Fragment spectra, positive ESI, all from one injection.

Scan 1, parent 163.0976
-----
81.0453,29 = C4H5N2+ (C4H6N2 lost)
82.0531,19
95.0609,11 = C5H7N2+ (C3H4N2 lost)
97.0765,13 = C5H9N2+ (C3H2N2 lost)
105.0340,2
107.0493,4
121.0761,5 = C7H9N2+ (CH2N2 lost)
122.0715,100 = C6H8N3+ (C2H3N lost)
123.0792,19 = C6H9N3+•
136.0869,44 = C7H10N3+ (HCN lost)
140.0818,12
146.0714,2
163.0978,86 = C8H11N4+ precursor
-----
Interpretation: Composition C8H11N4+; not identified further. (p = 1.00). Observed at 714 s.

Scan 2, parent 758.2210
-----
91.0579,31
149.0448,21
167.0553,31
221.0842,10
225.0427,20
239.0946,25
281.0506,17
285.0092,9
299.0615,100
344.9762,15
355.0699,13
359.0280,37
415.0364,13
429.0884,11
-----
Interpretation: Not annotated. Observed at 697 s.

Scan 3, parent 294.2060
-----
161.0961,36 = C11H13O+
165.0546,19 = C9H9O3+
175.1118,9 = C12H15O+
179.1066,9 = C11H15O2+
203.1066,42
221.1171,100 = C13H17O3+ (C4H11N lost)
277.1799,3
-----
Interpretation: Composition C17H28NO3+; not identified further. (p = 1.00). Observed at 628 s.

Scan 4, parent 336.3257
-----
81.0705,100 = C6H9+
83.0861,70 = C6H11+
93.0704,23 = C7H9+
95.0860,87 = C7H11+
97.1017,49 = C7H13+
109.1014,67 = C8H13+
121.1014,37 = C9H13+
123.1170,31 = C9H15+
133.1012,24 = C10H13+
135.1170,33 = C10H15+
161.1324,23 = C12H17+
301.2885,39
319.2992,79 = C22H39O+ (NH3 lost)
336.3254,32 = C22H42NO+ precursor
-----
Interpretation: Likely formula C22H41NO ([M+H]+, ion C22H42NO+). (p = 0.95). Observed at 707 s.

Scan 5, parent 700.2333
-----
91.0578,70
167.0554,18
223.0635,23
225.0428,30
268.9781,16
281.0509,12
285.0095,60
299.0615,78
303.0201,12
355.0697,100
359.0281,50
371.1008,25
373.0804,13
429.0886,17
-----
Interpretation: No annotation. Observed at 768 s.

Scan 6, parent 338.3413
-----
81.0705,46 = C6H9+
83.0861,60 = C6H11+
95.0860,45 = C7H11+
97.1017,66 = C7H13+
109.1016,29 = C8H13+
111.0808,21 = C7H11O+
111.1172,33 = C8H15+
114.0916,23 = C6H12NO+
121.1015,29 = C9H13+
135.1168,37 = C10H15+
149.1325,28 = C11H17+
303.3047,38 = C22H39+ (H2O + NH3 lost)
321.3154,44 = C22H41O+ (NH3 lost)
338.3417,100 = C22H44NO+ precursor
-----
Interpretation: Composition C22H44NO+; not identified further. (p = 1.00). Observed at 690 s.

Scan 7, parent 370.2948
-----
85.1017,24 = C6H13+
89.0602,32
91.0546,3
93.0704,12 = C7H9+
95.0496,5 = C6H7O+
95.0859,2
121.0650,86 = C8H9O+
133.0860,22
139.0754,8 = C8H11O2+
147.0803,6 = C10H11O+
165.0910,61 = C10H13O2+
183.1019,3
209.1171,5
227.1276,100 = C12H19O4+
-----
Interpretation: Likely formula C21H36O4 ([M+NH4]+, ion C21H40NO4+). Likely class: Phenol ethers. (p = 0.99). Observed at 640 s.
Ranked candidates for C21H36O4 [M+NH4]+: CCCCCCC(C)(C)c1ccc(OCCOCCOCCO)cc1 29%; other 71%

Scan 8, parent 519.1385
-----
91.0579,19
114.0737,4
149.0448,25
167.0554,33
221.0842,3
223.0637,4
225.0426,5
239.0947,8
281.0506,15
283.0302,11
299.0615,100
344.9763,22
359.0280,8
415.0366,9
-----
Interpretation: Unknown. Observed at 667 s.

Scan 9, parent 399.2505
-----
83.0861,25 = C6H11+
89.0602,5
98.9846,19 = H4O4P+
101.0965,24 = C6H13O+
125.0000,7 = C2H6O4P+
142.9387,3
143.0104,17 = C2H8O5P+
151.0964,3
199.0730,100 = C6H16O5P+
243.0992,3 = C8H20O6P+
296.2947,28
299.1617,34 = C12H28O6P+
399.2504,4 = C18H40O7P+ precursor
-----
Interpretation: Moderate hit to Tri(butoxyethyl)phosphate, CCCCOCCOP(=O)(OCCOCCCC)OCCOCCCC; C18H39O7P as [M+H]+. The formula is firmer than the structure. Observed at 624 s.

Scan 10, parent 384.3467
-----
81.0704,21 = C6H9+
83.0861,28 = C6H11+
95.0860,24 = C7H11+
97.1016,31 = C7H13+
109.1015,18 = C8H13+
111.0807,10 = C7H11O+
111.1171,13 = C8H15+
114.0916,11 = C6H12NO+
121.1013,14 = C9H13+
135.1169,18 = C10H15+
149.1324,13 = C11H17+
303.3043,25
321.3150,32 = C22H41O+ (CH5NO2 lost)
338.3415,100 = C22H44NO+ (CH2O2 lost)
-----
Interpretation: Likely formula C23H45NO3 ([M+H]+, ion C23H46NO3+). (p = 0.98). Observed at 685 s.
Ranked candidates for C23H45NO3 [M+H]+: 23-amino-23-oxotricosanoic acid, NC(=O)CCCCCCCCCCCCCCCCCCCCCC(=O)O 14%; other 86%

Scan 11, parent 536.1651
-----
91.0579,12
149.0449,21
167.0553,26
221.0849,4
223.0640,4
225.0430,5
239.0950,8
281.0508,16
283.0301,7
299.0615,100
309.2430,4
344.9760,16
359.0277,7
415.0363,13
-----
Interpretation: Unassigned. Observed at 715 s.

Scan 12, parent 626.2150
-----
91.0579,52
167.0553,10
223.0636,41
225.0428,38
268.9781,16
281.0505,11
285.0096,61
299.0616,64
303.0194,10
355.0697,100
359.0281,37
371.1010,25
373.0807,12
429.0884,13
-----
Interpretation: Unassigned. Observed at 661 s.

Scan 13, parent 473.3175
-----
219.1740,3
249.0673,30 = C13H14O3P+
305.1298,48 = C17H22O3P+
361.1924,100 = C21H30O3P+
417.2551,29 = C25H38O3P+ (C4H8 lost)
-----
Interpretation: Likely formula C29H45O3P ([M+H]+, ion C29H46O3P+). Likely class: Benzene and substituted derivatives. (p = 0.92). Observed at 706 s.
Ranked candidates for C29H45O3P [M+H]+: CC(C)(C)c1ccc(OP(C)(=O)Oc2ccc(C(C)(C)C)cc2C(C)(C)C)c(C(C)(C)C)c1 25%; bis(2,4-ditert-butylphenyl) methyl phosphite, COP(Oc1ccc(C(C)(C)C)cc1C(C)(C)C)Oc1ccc(C(C)(C)C)cc1C(C)(C)C 14%; Cc1cc(C(C)(C)C)c(OP(O)Oc2ccc(C(C)(C)C)cc2C(C)(C)C)c(C(C)(C)C)c1 11%; other 50%

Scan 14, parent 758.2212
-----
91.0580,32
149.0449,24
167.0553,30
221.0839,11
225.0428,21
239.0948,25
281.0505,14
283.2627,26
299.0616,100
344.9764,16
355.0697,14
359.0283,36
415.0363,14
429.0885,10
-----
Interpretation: Unknown. Observed at 691 s.

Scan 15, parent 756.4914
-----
81.0705,8 = C6H9+
83.0497,3
83.0860,4
85.1009,7 = C6H13+
95.0860,14 = C7H11+
97.1016,4 = C7H13+
109.1016,7 = C8H13+
123.1170,6 = C9H15+
184.0734,11
211.2056,12 = C14H27O+
229.2154,5
285.2422,100 = C17H33O3+
495.4406,41 = C31H59O4+
511.2583,9 = C23H43O10S+
-----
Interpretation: SQDG 14:0_14:0, C37H70O12S, [M+NH4]+; sulfoquinovosyldiacylglycerol by its class-specific fragments. The spectrum gives chain length, not branching or attachment site. Observed at 632 s.

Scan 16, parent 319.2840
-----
81.0705,2
83.0861,2
85.1017,17 = C6H13+
89.0602,100
97.1013,3 = C7H13+
105.0703,2
107.0706,4 = C4H11O3+
109.1015,3
133.0860,20
147.1169,3
151.0965,29 = C6H15O4+
223.1120,2
283.3195,6
301.2153,3
-----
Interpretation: Formula C18H38O4, ion [M+H]+. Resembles Triethylene Glycol Monododecyl Ether (CCCCCCCCCCCCOCCOCCOCCO) but not peak for peak; possibly an isomer. The spectrum does not place double bonds or branches. Observed at 629 s.

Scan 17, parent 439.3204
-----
89.0603,10
95.0860,6 = C7H11+
109.1015,8 = C8H13+
133.0859,6
149.1325,4 = C11H17+
151.1481,4
167.1431,4 = C11H19O+
195.1379,8 = C12H19O2+
213.1270,4 = C15H17O+
297.1848,21 = C20H25O2+
326.1878,5
327.1953,6 = C21H27O3+
353.2473,100 = C24H33O2+ (C5H10O lost)
439.3209,45 = C29H43O3+ precursor
-----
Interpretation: Composition C29H43O3+; not identified further. (p = 0.97). Observed at 666 s.

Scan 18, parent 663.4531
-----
327.0779,26
383.1407,41 = C22H24O4P+
439.2031,59 = C26H32O4P+
495.2657,100 = C30H40O4P+
551.3283,54 = C34H48O4P+
607.3912,31 = C38H56O4P+ (C4H8 lost)
663.4523,6 = C42H64O4P+ precursor
-----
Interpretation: Level 2: Tris(2,4-di-tert-butylphenyl)phosphate | C42H63O4P | [M+H]+ | CC(C)(C)c1ccc(OP(=O)(Oc2ccc(C(C)(C)C)cc2C(C)(C)C)Oc2ccc(C(C)(C)C)cc2C(C)(C)C)c(C(C)(C)C)c1. Observed at 669 s.

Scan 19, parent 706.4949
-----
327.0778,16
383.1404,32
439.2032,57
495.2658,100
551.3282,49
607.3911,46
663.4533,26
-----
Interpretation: Unassigned. Observed at 732 s.

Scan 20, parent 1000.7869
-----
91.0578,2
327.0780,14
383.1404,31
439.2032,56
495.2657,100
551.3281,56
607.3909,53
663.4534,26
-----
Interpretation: Unassigned. Observed at 745 s.

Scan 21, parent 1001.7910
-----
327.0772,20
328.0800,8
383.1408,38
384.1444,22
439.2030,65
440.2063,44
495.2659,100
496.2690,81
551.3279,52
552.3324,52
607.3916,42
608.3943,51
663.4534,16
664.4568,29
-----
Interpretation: No confident match or formula. Observed at 740 s.

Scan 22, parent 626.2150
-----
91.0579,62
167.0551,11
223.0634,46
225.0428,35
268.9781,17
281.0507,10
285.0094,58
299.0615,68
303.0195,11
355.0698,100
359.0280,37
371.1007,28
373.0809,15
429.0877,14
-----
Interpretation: Unknown. Observed at 667 s.

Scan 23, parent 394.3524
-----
85.1017,14 = C6H13+
89.0602,100
97.1016,2
107.0705,6 = C4H11O3+
133.0860,48
151.0964,9 = C6H15O4+
177.1120,10
195.1226,70 = C8H19O5+
227.2004,14
377.3258,21 = C21H45O5+ (NH3 lost)
-----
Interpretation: Likely formula C21H44O5 ([M+NH4]+, ion C21H48NO5+). Likely class: Organooxygen compounds. (p = 0.96). Observed at 661 s.
Ranked candidates for C21H44O5 [M+NH4]+: 2-[2-[2-(2-tridecoxyethoxy)ethoxy]ethoxy]ethanol, CCCCCCCCCCCCCOCCOCCOCCOCCO 13%; 2-[2-[2-(2-tridecan-7-yloxyethoxy)ethoxy]ethoxy]ethanol, CCCCCCC(CCCCCC)OCCOCCOCCOCCO 6%; CCCCCCCCCCCC(C)OCCOCCOCCOCCO (in silico) 4%; other 77%

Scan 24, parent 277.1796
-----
161.0960,12 = C11H13O+
165.0546,5 = C9H9O3+
175.1117,4
179.1065,15 = C11H15O2+ (C6H10O lost)
203.1066,8 = C13H15O2+ (C4H10O lost)
219.1376,3
221.1171,9 = C13H17O3+ (C4H8 lost)
235.1691,100 = C15H23O2+ (C2H2O lost)
236.1724,5
277.1797,80 = C17H25O3+ precursor
-----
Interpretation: Composition C17H25O3+; not identified further. (p = 1.00). Observed at 623 s.

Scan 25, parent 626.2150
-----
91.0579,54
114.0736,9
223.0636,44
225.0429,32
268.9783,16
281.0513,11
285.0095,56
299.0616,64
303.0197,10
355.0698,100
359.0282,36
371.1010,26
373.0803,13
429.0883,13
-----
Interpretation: Unassigned. Observed at 673 s.

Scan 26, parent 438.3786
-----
83.0860,3
85.1017,14 = C6H13+
89.0602,100
95.0861,3
97.1019,3
109.1016,2
133.0860,59
151.0963,5 = C6H15O4+
177.1122,11
195.1225,4 = C8H19O5+
227.2005,30 = C14H27O2+
239.1488,40 = C10H23O6+
271.2624,2
421.3523,16 = C23H49O6+ (NH3 lost)
-----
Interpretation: Likely formula C23H48O6 ([M+NH4]+, ion C23H52NO6+). (p = 0.94). Observed at 662 s.
Ranked candidates for C23H48O6 [M+NH4]+: 2-[2-[2-[2-(2-tridecoxyethoxy)ethoxy]ethoxy]ethoxy]ethanol, CCCCCCCCCCCCCOCCOCCOCCOCCOCCO 45%; other 55%

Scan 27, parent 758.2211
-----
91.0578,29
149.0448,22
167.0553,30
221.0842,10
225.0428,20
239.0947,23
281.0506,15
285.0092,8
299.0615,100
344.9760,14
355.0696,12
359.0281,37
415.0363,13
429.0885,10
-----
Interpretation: No confident match or formula. Observed at 703 s.

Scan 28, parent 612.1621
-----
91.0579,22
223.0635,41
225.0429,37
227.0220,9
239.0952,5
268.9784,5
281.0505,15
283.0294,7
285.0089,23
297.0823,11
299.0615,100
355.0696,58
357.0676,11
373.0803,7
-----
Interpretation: No annotation. Observed at 736 s.

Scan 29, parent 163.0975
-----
81.0453,30 = C4H5N2+ (C4H6N2 lost)
82.0532,19
95.0609,12 = C5H7N2+ (C3H4N2 lost)
97.0765,13 = C5H9N2+ (C3H2N2 lost)
120.0559,2
121.0763,5 = C7H9N2+ (CH2N2 lost)
122.0715,100 = C6H8N3+ (C2H3N lost)
123.0793,20 = C6H9N3+•
136.0870,45 = C7H10N3+ (HCN lost)
140.0818,13
146.0712,3
163.0979,88 = C8H11N4+ precursor
-----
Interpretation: Composition C8H11N4+; not identified further. (p = 1.00). Observed at 739 s.

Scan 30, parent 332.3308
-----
91.0547,46 = C7H7+
119.0857,3 = C9H11+
240.2684,25 = C16H34N+ (C7H8 lost)
332.3311,100 = C23H42N+ precursor
-----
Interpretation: [M]+ of C23H42N: Benzyl-dimethyl-tetradecylammonium, CCCCCCCCCCCCCC[N+](C)(C)Cc1ccccc1, or an isomer much like it. Likely class: Benzene and substituted derivatives. (p = 0.99). Observed at 641 s.
Ranked candidates for C23H42N [M]+: Benzyl-dimethyl-tetradecylammonium, CCCCCCCCCCCCCC[N+](C)(C)Cc1ccccc1 99%; other 1%

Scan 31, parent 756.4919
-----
81.0705,7 = C6H9+
85.1018,7 = C6H13+
95.0860,14 = C7H11+
97.1017,4 = C7H13+
109.1015,9 = C8H13+
111.1172,4 = C8H15+
123.1172,5 = C9H15+
137.1326,3
211.2056,13 = C14H27O+
229.2163,4 = C14H29O2+
285.2423,100 = C17H33O3+
437.2223,3
495.4407,39 = C31H59O4+
511.2570,10 = C23H43O10S+
-----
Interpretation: sulfoquinovosyldiacylglycerol; SQDG 14:0_14:0; C37H70O12S; [M+NH4]+. Branching and the place of the chain on the backbone are not determined. Observed at 782 s.

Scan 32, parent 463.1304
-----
91.0579,16 = C4H11S+
149.0448,11
167.0554,16
223.0636,65
225.0428,63
227.0221,16
268.9784,5
281.0508,14 = C16H11NO2S+•
283.0303,12 = C15H9NO3S+•
285.0096,14
297.0823,5 = C20H10FN2+
299.0616,100 = C16H13NO3S+•
355.0698,17 = C19H10F3N2O2+
359.0283,5
-----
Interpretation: Level 2: C23H25F3N2O5S | [M+H-2H2O]+ | CC1CN(c2ccc(OC(F)(F)F)cc2)CC(C)N1S(=O)(=O)c1cccc2c1CC(C(=O)O)C2 Stereochemistry is not determined. Observed at 649 s.

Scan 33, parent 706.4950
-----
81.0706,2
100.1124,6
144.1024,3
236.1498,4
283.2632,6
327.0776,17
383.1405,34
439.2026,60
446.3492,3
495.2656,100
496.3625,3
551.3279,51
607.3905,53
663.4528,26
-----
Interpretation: Not annotated. Observed at 756 s.

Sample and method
Source given for the study: environmental samples
MS platform: Q Exactive
Preparation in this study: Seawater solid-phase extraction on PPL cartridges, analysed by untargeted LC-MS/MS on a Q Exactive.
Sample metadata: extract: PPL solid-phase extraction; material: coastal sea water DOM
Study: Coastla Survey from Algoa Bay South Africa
